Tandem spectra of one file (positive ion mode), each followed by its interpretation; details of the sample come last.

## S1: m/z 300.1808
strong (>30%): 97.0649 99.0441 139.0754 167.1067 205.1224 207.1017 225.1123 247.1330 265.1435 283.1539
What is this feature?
Ion C15H26NO5+, likely [M+NH4]+ of C15H22O5; structure open. Eluted at 5.2 min.
Fragment ions: 283.1539 = C15H23O5+ (loss of NH3) | 265.1435 = C15H21O4+ (loss of H2O + NH3) | 247.1330 = C15H19O3+ (loss of 2 H2O + NH3) | 225.1123 = C12H17O4+ (loss of C3H9NO) | 207.1017 = C12H15O3+ (loss of C3H11NO2) | 205.1224 = C13H17O2+ (loss of C2H9NO3) | 167.1067 = C10H15O2+ | 139.0754 = C8H11O2+ | 99.0441 = C5H7O2+ | 97.0649 = C6H9O+

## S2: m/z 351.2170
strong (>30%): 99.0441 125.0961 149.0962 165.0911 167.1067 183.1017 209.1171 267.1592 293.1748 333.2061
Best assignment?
Composition C20H31O5+; not identified further. Eluted at 5.2 min.
Fragment ions: 333.2061 = C20H29O4+ (loss of H2O) | 293.1748 = C17H25O4+ (loss of C3H6O) | 267.1592 = C15H23O4+ (loss of C5H8O) | 209.1171 = C12H17O3+ | 183.1017 = C10H15O3+ | 167.1067 = C10H15O2+ | 125.0961 = C8H13O+ | 99.0441 = C5H7O2+

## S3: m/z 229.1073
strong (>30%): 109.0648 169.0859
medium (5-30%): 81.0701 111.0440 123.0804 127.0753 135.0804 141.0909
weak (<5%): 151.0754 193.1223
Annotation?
Ion C11H17O5+, likely [M+H]+ of C11H16O5; structure open. Eluted at 5.3 min.
Fragment ions: 169.0859 = C9H13O3+ (loss of C2H4O2) | 141.0909 = C8H13O2+ (loss of C3H4O3) | 127.0753 = C7H11O2+ | 111.0440 = C6H7O2+ | 109.0648 = C7H9O+ | 81.0701 = C6H9+

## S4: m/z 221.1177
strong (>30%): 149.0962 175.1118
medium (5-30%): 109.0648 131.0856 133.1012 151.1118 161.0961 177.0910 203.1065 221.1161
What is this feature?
Ion C13H17O3+, likely [M+H]+ of C13H16O3; structure open. Eluted at 5.3 min.
Fragment ions: 221.1161 = precursor | 203.1065 = C13H15O2+ (loss of H2O) | 177.0910 = C11H13O2+ (loss of C2H4O) | 175.1118 = C12H15O+ (loss of CH2O2) | 161.0961 = C11H13O+ (loss of C2H4O2) | 151.1118 = C10H15O+ (loss of C3H2O2) | 131.0856 = C10H11+ (loss of C3H6O3) | 109.0648 = C7H9O+

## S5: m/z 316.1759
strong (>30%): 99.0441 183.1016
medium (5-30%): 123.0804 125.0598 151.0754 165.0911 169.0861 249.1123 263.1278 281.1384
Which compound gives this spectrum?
Composition C15H26NO6+; not identified further. Eluted at 5.3 min.
Fragment ions: 281.1384 = C15H21O5+ (loss of H2O + NH3) | 263.1278 = C15H19O4+ (loss of 2 H2O + NH3) | 249.1123 = C14H17O4+ (loss of CH9NO2) | 183.1016 = C10H15O3+ | 169.0861 = C9H13O3+ | 151.0754 = C9H11O2+ | 99.0441 = C5H7O2+

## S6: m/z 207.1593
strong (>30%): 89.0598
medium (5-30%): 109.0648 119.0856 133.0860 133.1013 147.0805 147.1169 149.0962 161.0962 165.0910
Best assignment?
Ion C10H23O4+, likely [M+H]+ of C10H22O4; structure open. Likely class: Organooxygen compounds. Eluted at 5.4 min.
Fragment ions: 119.0856 = C9H11+ (loss of CH12O4) | 109.0648 = C7H9O+ (loss of C3H14O3) | 89.0598 = C4H9O2+

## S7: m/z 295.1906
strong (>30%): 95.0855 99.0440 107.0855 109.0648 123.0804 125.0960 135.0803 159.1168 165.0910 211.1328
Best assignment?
Ion C17H27O4+, likely [M+H]+ of C17H26O4; structure open. Eluted at 5.4 min.
Fragment ions: 211.1328 = C12H19O3+ (loss of C5H8O) | 159.1168 = C12H15+ | 125.0960 = C8H13O+ | 109.0648 = C7H9O+ | 107.0855 = C8H11+ | 99.0440 = C5H7O2+ | 95.0855 = C7H11+

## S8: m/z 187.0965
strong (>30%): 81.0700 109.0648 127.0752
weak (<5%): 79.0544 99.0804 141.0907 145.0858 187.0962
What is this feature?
Composition C9H15O4+; not identified further. Eluted at 5.4 min.
Fragment ions: 187.0962 = precursor | 127.0752 = C7H11O2+ (loss of C2H4O2) | 109.0648 = C7H9O+ (loss of C2H6O3) | 81.0700 = C6H9+ | 79.0544 = C6H7+

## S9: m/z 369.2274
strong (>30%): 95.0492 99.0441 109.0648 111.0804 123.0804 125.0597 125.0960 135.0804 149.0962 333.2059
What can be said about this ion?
Composition C20H33O6+; not identified further. Eluted at 5.4 min.
Fragment ions: 333.2059 = C20H29O4+ (loss of 2 H2O) | 125.0960 = C8H13O+ | 111.0804 = C7H11O+ | 109.0648 = C7H9O+ | 99.0441 = C5H7O2+ | 95.0492 = C6H7O+

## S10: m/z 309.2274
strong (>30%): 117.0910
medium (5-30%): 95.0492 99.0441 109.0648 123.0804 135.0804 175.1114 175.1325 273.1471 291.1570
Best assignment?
Ion C15H33O6+, likely [M+H]+ of C15H32O6; structure open. Eluted at 5.4 min.
Fragment ions: 175.1325 = C9H19O3+ | 117.0910 = C6H13O2+ | 109.0648 = C7H9O+ | 99.0441 = C5H7O2+ | 95.0492 = C6H7O+

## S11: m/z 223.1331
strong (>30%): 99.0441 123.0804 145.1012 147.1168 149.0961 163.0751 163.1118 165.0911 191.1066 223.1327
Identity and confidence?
Composition C13H19O3+; not identified further. Eluted at 5.4 min.
Fragment ions: 223.1327 = precursor | 191.1066 = C12H15O2+ (loss of CH4O) | 163.1118 = C11H15O+ (loss of C2H4O2) | 163.0751 = C10H11O2+ (loss of C3H8O) | 147.1168 = C11H15+ (loss of C2H4O3) | 99.0441 = C5H7O2+

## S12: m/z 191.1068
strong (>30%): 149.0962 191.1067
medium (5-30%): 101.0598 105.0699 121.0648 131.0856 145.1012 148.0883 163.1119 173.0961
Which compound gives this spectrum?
Composition C12H15O2+; not identified further. Eluted at 5.5 min.
Fragment ions: 191.1067 = precursor | 173.0961 = C12H13O+ (loss of H2O) | 163.1119 = C11H15O+ (loss of CO) | 148.0883 = C10H12O+• | 131.0856 = C10H11+ (loss of C2H4O2) | 105.0699 = C8H9+ (loss of C4H6O2) | 101.0598 = C5H9O2+ (loss of C7H6)

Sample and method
Source given for the study: environmental samples
Acquired on: Q Exactive
Preparation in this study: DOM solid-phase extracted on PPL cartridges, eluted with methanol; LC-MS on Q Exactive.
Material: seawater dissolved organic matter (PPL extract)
Extract: PPL solid-phase extraction, methanol
Setting: water depth 150 m
Project: DOM - Patagonia Fjord
